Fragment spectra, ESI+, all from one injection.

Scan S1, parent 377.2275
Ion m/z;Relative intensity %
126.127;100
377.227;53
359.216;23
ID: Likely formula C17H32N2O7 ([M+H]+, ion C17H33N2O7+). Likely class: Carboxylic acids and derivatives. Confidence 0.74. Retention time: 1.4 min.
Assigned peaks: 126.127 C8H16N+; 359.216 C17H31N2O6+; 377.227 C17H33N2O7+ (precursor)
Candidates for C17H32N2O7 [M+H]+, with the chance of each: CCCC1CC(C(=O)NC(C(C)O)C2OC(O)C(O)C(O)C2O)N(C)C1: 16%; none of these: 84%

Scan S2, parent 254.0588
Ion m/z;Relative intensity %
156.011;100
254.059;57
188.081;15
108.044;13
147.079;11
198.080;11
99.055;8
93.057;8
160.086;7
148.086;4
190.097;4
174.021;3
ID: Likely formula C10H11N3O3S ([M+H]+, ion C10H12N3O3S+). Likely class: Benzene and substituted derivatives. Confidence 1.00. Retention time: 4.2 min.
Assigned peaks: 99.055 C4H7N2O+; 108.044 C6H6NO+; 147.079 C8H9N3+•; 156.011 C6H6NO2S+; 160.086 C9H10N3+; 188.081 C10H10N3O+; 254.059 C10H12N3O3S+ (precursor)

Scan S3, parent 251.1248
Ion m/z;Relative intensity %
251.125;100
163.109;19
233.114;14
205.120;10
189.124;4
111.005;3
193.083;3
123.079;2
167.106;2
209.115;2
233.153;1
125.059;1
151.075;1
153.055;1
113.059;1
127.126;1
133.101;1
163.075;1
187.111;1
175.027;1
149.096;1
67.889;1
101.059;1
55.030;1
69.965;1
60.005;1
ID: Likely formula C12H20O4 ([M+Na]+, ion C12H20NaO4+). Confidence 0.97. Retention time: 4.6 min.
Assigned peaks: 111.005 C3H4NaO3+; 113.059 C6H9O2+; 123.079 C8H11O+; 125.059 C7H9O2+; 133.101 C10H13+; 151.075 C9H11O2+; 153.055 C8H9O3+; 163.075 C10H11O2+; 163.109 C9H16NaO+; 167.106 C10H15O2+; 189.124 C11H18NaO+; 193.083 C9H14NaO3+; 233.114 C12H18NaO3+; 251.125 C12H20NaO4+ (precursor)

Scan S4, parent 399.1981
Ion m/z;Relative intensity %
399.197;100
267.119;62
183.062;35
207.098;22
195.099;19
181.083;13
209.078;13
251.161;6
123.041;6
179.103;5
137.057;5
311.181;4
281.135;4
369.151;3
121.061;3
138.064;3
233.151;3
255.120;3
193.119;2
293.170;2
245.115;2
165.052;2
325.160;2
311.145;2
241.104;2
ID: Likely formula C18H32O8 ([M+Na]+, ion C18H32NaO8+). Confidence 0.98. Retention time: 4.8 min.
Assigned peaks: 121.061 C6H10NaO+; 123.041 C5H8NaO2+; 137.057 C6H10NaO2+; 179.103 C9H16NaO2+; 181.083 C8H14NaO3+; 183.062 C7H12NaO4+; 195.099 C9H16NaO3+; 207.098 C10H16NaO3+; 209.078 C9H14NaO4+; 233.151 C13H22NaO2+; 251.161 C13H24NaO3+; 255.120 C11H20NaO5+; 267.119 C12H20NaO5+; 281.135 C13H22NaO5+; 311.181 C15H28NaO5+; 369.151 C16H26NaO8+; 399.197 C18H32NaO8+ (precursor)

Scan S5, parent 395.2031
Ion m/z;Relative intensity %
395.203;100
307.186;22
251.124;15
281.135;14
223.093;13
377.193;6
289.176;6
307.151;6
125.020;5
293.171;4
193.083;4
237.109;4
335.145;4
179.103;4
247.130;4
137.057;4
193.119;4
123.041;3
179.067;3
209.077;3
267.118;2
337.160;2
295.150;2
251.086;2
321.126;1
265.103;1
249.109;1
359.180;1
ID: Likely formula C19H32O7 ([M+Na]+, ion C19H32NaO7+). Confidence 0.92. Retention time: 5.0 min.
Assigned peaks: 123.041 C5H8NaO2+; 125.020 C4H6NaO3+; 137.057 C6H10NaO2+; 179.067 C8H12NaO3+; 179.103 C9H16NaO2+; 193.083 C9H14NaO3+; 193.119 C10H18NaO2+; 209.077 C9H14NaO4+; 223.093 C10H16NaO4+; 237.109 C11H18NaO4+; 247.130 C13H20NaO3+; 249.109 C12H18NaO4+; 251.124 C12H20NaO4+; 265.103 C12H18NaO5+; 267.118 C12H20NaO5+; 281.135 C13H22NaO5+; 289.176 C16H26NaO3+; 293.171 C15H26NaO4+; 295.150 C14H24NaO5+; 307.151 C15H24NaO5+; 307.186 C16H28NaO4+; 335.145 C16H24NaO6+; 337.160 C16H26NaO6+; 377.193 C19H30NaO6+; 395.203 C19H32NaO7+ (precursor)

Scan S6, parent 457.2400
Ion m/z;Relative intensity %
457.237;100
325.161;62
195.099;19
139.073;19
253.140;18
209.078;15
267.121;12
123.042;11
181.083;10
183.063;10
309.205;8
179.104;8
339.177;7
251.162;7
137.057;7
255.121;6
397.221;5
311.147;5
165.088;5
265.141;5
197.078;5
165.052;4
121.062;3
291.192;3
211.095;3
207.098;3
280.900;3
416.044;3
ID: Likely formula C21H38O9 ([M+Na]+, ion C21H38NaO9+). Confidence 0.91. Retention time: 5.2 min.
Assigned peaks: 121.062 C6H10NaO+; 123.042 C5H8NaO2+; 137.057 C6H10NaO2+; 139.073 C6H12NaO2+; 165.052 C7H10NaO3+; 165.088 C8H14NaO2+; 179.104 C9H16NaO2+; 181.083 C8H14NaO3+; 183.063 C7H12NaO4+; 195.099 C9H16NaO3+; 197.078 C8H14NaO4+; 207.098 C10H16NaO3+; 209.078 C9H14NaO4+; 211.095 C11H15O4+; 253.140 C12H22NaO4+; 255.121 C13H19O5+; 291.192 C16H28NaO3+; 309.205 C18H29O4+; 325.161 C15H26NaO6+; 339.177 C16H28NaO6+; 397.221 C21H33O7+; 457.237 C21H38NaO9+ (precursor)

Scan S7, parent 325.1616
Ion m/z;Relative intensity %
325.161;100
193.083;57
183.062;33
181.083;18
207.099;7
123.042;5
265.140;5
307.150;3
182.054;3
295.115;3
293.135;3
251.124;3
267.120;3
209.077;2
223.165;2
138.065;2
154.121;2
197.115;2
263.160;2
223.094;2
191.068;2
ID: Likely formula C15H26O6 ([M+Na]+, ion C15H26NaO6+). Confidence 0.91. Retention time: 5.3 min.
Assigned peaks: 123.042 C5H8NaO2+; 181.083 C8H14NaO3+; 183.062 C7H12NaO4+; 193.083 C9H14NaO3+; 207.099 C10H16NaO3+; 209.077 C9H14NaO4+; 223.165 C12H24NaO2+; 251.124 C12H20NaO4+; 265.140 C13H22NaO4+; 267.120 C12H20NaO5+; 293.135 C14H22NaO5+; 307.150 C15H24NaO5+; 325.161 C15H26NaO6+ (precursor)

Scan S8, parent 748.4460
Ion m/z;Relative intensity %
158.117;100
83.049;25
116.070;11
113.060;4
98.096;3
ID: The ion is C37H66NO14+. Likely class: Organooxygen compounds. Confidence 0.95. Retention time: 5.5 min.
Assigned peaks: 83.049 C5H7O+; 116.070 C5H10NO2+; 158.117 C8H16NO2+

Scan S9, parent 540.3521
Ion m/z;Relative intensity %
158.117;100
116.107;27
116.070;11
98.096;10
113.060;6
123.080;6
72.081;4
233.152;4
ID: The ion is C29H50NO8+. Confidence 1.00. Retention time: 6.3 min.
Assigned peaks: 98.096 C6H12N+; 113.060 C6H9O2+; 116.070 C5H10NO2+; 116.107 C6H14NO+; 123.080 C8H11O+; 158.117 C8H16NO2+

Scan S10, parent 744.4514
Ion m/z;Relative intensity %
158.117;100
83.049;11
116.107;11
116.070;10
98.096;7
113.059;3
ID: The ion is C38H66NO13+. Likely class: Organooxygen compounds. Confidence 1.00. Retention time: 6.4 min.
Assigned peaks: 83.049 C5H7O+; 98.096 C6H12N+; 116.070 C5H10NO2+; 116.107 C6H14NO+; 158.117 C8H16NO2+

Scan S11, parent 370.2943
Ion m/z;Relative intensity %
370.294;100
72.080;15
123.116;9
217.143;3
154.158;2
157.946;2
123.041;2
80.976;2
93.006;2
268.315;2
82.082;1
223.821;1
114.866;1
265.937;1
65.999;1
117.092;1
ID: The ion is C21H40NO4+. Confidence 0.99. Retention time: 6.5 min.
Assigned peaks: 72.080 C4H10N+; 117.092 C6H13O2+; 123.116 C9H15+; 154.158 C10H20N+; 217.143 C11H21O4+; 370.294 C21H40NO4+ (precursor)

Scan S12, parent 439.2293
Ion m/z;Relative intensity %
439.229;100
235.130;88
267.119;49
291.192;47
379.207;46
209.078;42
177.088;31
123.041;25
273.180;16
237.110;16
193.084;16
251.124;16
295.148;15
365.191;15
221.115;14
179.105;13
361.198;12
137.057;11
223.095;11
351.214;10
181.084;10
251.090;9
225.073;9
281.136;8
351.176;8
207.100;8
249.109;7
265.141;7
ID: Likely formula C21H36O8 ([M+Na]+, ion C21H36NaO8+). Confidence 0.94. Retention time: 6.7 min.
Assigned peaks: 123.041 C5H8NaO2+; 137.057 C6H10NaO2+; 177.088 C9H14NaO2+; 209.078 C9H14NaO4+; 223.095 C12H15O4+; 225.073 C9H14NaO5+; 235.130 C12H20NaO3+; 249.109 C12H18NaO4+; 251.124 C12H20NaO4+; 267.119 C12H20NaO5+; 281.136 C15H21O5+; 291.192 C16H28NaO3+; 351.176 C17H28NaO6+; 351.214 C20H31O5+; 365.191 C18H30NaO6+; 379.207 C19H32NaO6+; 439.229 C21H36NaO8+ (precursor)

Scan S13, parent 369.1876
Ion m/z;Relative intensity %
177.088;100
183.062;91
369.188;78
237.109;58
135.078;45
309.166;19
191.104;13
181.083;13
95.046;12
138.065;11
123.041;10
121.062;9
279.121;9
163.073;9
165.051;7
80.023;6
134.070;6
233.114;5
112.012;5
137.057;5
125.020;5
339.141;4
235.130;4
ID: Likely formula C17H30O7 ([M+Na]+, ion C17H30NaO7+). Confidence 0.92. Retention time: 7.1 min.
Assigned peaks: 95.046 C4H8NaO+; 121.062 C6H10NaO+; 123.041 C5H8NaO2+; 125.020 C4H6NaO3+; 135.078 C7H12NaO+; 137.057 C6H10NaO2+; 163.073 C8H12NaO2+; 165.051 C7H10NaO3+; 177.088 C9H14NaO2+; 181.083 C8H14NaO3+; 183.062 C7H12NaO4+; 191.104 C10H16NaO2+; 233.114 C12H18NaO3+; 235.130 C12H20NaO3+; 237.109 C11H18NaO4+; 309.166 C15H26NaO5+; 369.188 C17H30NaO7+ (precursor)

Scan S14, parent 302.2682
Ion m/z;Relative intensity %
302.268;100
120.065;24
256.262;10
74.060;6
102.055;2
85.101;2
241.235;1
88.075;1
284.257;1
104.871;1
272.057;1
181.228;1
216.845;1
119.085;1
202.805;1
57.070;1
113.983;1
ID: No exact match. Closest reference: a known compound, CCCCCCCCC(C)NC(C(=O)O)C(C)O ([M+H]+ 260.2220), shifted by +42.0470 (+C3H6). So [M+H]+ of C17H35NO3. The scaffold is a hypothesis. Retention time: 8.0 min.
Assigned peaks: 57.070 C4H9+; 74.060 C3H8NO+; 85.101 C6H13+; 102.055 C4H8NO2+; 120.065 C4H10NO3+; 256.262 C16H34NO+; 284.257 C17H34NO2+; 302.268 C17H36NO3+ (precursor)

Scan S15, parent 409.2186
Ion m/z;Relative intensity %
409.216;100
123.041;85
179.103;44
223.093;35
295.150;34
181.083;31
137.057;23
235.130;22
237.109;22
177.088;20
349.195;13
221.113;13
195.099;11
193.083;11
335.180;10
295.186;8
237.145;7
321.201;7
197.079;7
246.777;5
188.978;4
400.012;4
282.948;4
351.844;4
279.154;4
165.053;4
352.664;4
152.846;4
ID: Likely formula C20H34O7 ([M+Na]+, ion C20H34NaO7+). Confidence 0.93. Retention time: 8.1 min.
Assigned peaks: 123.041 C5H8NaO2+; 137.057 C6H10NaO2+; 165.053 C7H10NaO3+; 177.088 C9H14NaO2+; 179.103 C9H16NaO2+; 181.083 C8H14NaO3+; 193.083 C9H14NaO3+; 195.099 C9H16NaO3+; 223.093 C10H16NaO4+; 235.130 C12H20NaO3+; 237.109 C11H18NaO4+; 237.145 C12H22NaO3+; 295.150 C14H24NaO5+; 409.216 C20H34NaO7+ (precursor)

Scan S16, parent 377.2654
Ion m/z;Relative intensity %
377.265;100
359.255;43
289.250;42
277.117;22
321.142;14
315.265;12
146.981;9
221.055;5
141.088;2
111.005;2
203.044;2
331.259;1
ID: Likely formula C21H38O4 ([M+Na]+, ion C21H38NaO4+). Confidence 0.98. Retention time: 9.5 min.
Assigned peaks: 111.005 C3H4NaO3+; 141.088 C6H14NaO2+; 289.250 C18H34NaO+; 315.265 C20H36NaO+; 359.255 C21H36NaO3+; 377.265 C21H38NaO4+ (precursor)

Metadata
MS platform: LTQ Orbitrap Elite
This injection: run type: standard; material: sea spray aerosol on filter
Study: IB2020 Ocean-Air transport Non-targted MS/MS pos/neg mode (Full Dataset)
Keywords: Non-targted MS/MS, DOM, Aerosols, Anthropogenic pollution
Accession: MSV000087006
